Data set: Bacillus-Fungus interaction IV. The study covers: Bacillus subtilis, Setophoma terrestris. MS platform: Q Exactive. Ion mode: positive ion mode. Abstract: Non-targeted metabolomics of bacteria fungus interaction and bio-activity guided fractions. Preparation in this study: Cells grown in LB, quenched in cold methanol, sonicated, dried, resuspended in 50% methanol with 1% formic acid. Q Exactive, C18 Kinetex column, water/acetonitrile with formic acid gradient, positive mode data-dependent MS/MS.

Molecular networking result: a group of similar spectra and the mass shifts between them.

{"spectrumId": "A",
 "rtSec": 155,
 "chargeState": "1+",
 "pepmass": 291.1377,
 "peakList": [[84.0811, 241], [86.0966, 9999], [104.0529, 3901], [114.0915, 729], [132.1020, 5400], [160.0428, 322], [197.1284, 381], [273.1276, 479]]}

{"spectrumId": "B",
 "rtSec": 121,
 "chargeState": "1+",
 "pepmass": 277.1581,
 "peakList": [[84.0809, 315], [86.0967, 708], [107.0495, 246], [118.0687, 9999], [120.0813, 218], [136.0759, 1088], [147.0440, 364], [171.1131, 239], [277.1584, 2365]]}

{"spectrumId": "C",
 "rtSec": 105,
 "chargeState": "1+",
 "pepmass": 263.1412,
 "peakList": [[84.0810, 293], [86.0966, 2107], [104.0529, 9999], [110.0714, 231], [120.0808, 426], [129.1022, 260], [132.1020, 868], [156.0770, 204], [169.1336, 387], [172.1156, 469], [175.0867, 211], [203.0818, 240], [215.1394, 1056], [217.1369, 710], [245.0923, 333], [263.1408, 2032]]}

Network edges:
C to B: +14.0169, +CH2
C to A: +27.9965, +CO

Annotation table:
C: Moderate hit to Met-Leu, CSCCC(N)C(=O)NC(CC(C)C)C(=O)O; C11H22N2O3S as [M+H]+. The formula is firmer than the structure.
B: Propagated from C (+CH2): C12H24N2O3S as [M+H]+. Reads as one more CH2 (methylated form or homolog).
A: Likely formula C12H22N2O4S ([M+H]+, ion C12H23N2O4S+).
